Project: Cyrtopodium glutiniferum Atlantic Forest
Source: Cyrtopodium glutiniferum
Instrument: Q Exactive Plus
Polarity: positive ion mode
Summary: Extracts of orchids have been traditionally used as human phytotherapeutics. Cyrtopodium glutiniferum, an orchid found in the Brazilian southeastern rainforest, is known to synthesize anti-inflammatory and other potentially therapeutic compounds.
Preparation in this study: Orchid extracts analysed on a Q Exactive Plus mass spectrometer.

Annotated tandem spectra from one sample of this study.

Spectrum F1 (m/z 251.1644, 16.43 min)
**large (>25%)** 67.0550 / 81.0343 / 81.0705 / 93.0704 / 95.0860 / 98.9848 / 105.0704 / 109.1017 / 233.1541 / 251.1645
Ion C15H23O3+, likely [M+H]+ of C15H22O3; structure open.
Fragment ions: m/z 67.0550 C5H7+ (loss of C10H16O3) | m/z 81.0343 C5H5O+ (loss of C10H18O2) | m/z 81.0705 C6H9+ (loss of C9H14O3) | m/z 93.0704 C7H9+ (loss of C8H14O3) | m/z 95.0860 C7H11+ (loss of C8H12O3) | m/z 105.0704 C8H9+ (loss of C7H14O3) | m/z 109.1017 C8H13+ (loss of C7H10O3) | m/z 233.1541 C15H21O2+ (loss of H2O) | m/z 251.1645 C15H23O3+ precursor

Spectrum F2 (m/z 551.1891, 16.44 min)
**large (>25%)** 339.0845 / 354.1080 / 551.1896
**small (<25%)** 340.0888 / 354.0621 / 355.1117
Ion C28H32NaO10+, likely [M+Na]+ of C28H32O10; structure open.
Ranked candidates for C28H32O10 [M+Na]+: COc1cc(C(O)C(CO)Oc2c(OC)cc(C=Cc3cc(OC)c(O)c(OC)c3)cc2OC)ccc1O (in silico): 0.14 | COc1ccc2c(c1)C(CO)C(c1cc(OC)c(OC(CO)C(O)c3ccc(O)c(OC)c3)c(OC)c1)O2: 0.09 | none of these: 0.77
Fragment ions: m/z 339.0845 C17H16NaO6+ | m/z 354.1080 C18H19NaO6+• | m/z 551.1896 C28H32NaO10+ precursor

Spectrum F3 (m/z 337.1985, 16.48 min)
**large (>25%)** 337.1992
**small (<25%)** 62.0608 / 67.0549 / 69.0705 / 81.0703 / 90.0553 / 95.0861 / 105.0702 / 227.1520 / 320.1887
Composition C17H30NaO5+; not identified further. This ion alone may not settle the call.
Fragment ions: m/z 67.0549 C5H7+ | m/z 69.0705 C5H9+ | m/z 81.0703 C6H9+ | m/z 95.0861 C7H11+ | m/z 105.0702 C8H9+ | m/z 337.1992 C17H30NaO5+ precursor

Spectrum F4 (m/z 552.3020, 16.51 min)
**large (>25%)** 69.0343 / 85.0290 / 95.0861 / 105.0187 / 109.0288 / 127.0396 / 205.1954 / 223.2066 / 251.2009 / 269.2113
Ion C25H46NO12+, likely [M+NH4]+ of C25H42O12; structure open.
Fragment ions: m/z 69.0343 C4H5O+ | m/z 85.0290 C4H5O2+ | m/z 95.0861 C7H11+ | m/z 105.0187 C3H5O4+ | m/z 109.0288 C6H5O2+ | m/z 127.0396 C6H7O3+ | m/z 205.1954 C15H25+ | m/z 223.2066 C15H27O+ | m/z 251.2009 C16H27O2+ | m/z 269.2113 C16H29O3+

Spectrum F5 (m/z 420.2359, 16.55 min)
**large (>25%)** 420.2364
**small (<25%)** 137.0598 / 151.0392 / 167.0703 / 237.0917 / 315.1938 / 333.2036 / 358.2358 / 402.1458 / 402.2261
Ion C21H35NNaO6+, likely [M+Na]+ of C21H35NO6; structure open.
Fragment ions: m/z 137.0598 C8H9O2+ | m/z 151.0392 C8H7O3+ | m/z 167.0703 C9H11O3+ | m/z 315.1938 C18H28NaO3+ (loss of C3H7NO3) | m/z 358.2358 C20H33NNaO3+ (loss of CH2O3) | m/z 402.2261 C21H33NNaO5+ (loss of H2O) | m/z 420.2364 C21H35NNaO6+ precursor

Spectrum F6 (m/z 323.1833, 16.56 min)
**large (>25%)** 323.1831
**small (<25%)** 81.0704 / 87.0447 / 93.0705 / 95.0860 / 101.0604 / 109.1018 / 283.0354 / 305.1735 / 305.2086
Composition C16H28NaO5+; not identified further. This ion alone may not settle the call.
Fragment ions: m/z 81.0704 C6H9+ | m/z 87.0447 C4H7O2+ | m/z 93.0705 C7H9+ | m/z 95.0860 C7H11+ | m/z 101.0604 C5H9O2+ | m/z 109.1018 C8H13+ | m/z 305.1735 C16H26NaO4+ (loss of H2O) | m/z 323.1831 C16H28NaO5+ precursor

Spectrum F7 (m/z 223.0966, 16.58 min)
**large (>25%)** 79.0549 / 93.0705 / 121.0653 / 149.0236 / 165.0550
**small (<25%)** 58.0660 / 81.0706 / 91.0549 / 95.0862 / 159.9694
Ion C12H15O4+, likely [M+H]+ of C12H14O4; structure open.
Ranked candidates for C12H14O4 [M+H]+: bis(prop-2-enyl) (2E,4E)-hexa-2,4-dienedioate, C=CCOC(=O)C=CC=CC(=O)OCC=C: 0.14 | C=C(C)C(=O)OC1C2CC3C(=O)OC1C3C2: 0.03 | none of these: 0.83
Fragment ions: m/z 79.0549 C6H7+ (loss of C6H8O4) | m/z 81.0706 C6H9+ (loss of C6H6O4) | m/z 91.0549 C7H7+ (loss of C5H8O4) | m/z 93.0705 C7H9+ (loss of C5H6O4) | m/z 95.0862 C7H11+ (loss of C5H4O4) | m/z 121.0653 C8H9O+ (loss of C4H6O3) | m/z 149.0236 C8H5O3+ (loss of C4H10O) | m/z 165.0550 C9H9O3+ (loss of C3H6O)

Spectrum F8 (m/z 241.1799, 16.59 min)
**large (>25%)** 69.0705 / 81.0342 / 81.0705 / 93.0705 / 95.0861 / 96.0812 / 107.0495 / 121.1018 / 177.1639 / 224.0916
Composition C14H25O3+; not identified further.
Fragment ions: m/z 69.0705 C5H9+ (loss of C9H16O3) | m/z 81.0342 C5H5O+ (loss of C9H20O2) | m/z 81.0705 C6H9+ (loss of C8H16O3) | m/z 93.0705 C7H9+ (loss of C7H16O3) | m/z 95.0861 C7H11+ (loss of C7H14O3) | m/z 107.0495 C7H7O+ (loss of C7H18O2) | m/z 121.1018 C9H13+ (loss of C5H12O3) | m/z 177.1639 C13H21+ (loss of CH2O2 + H2O)
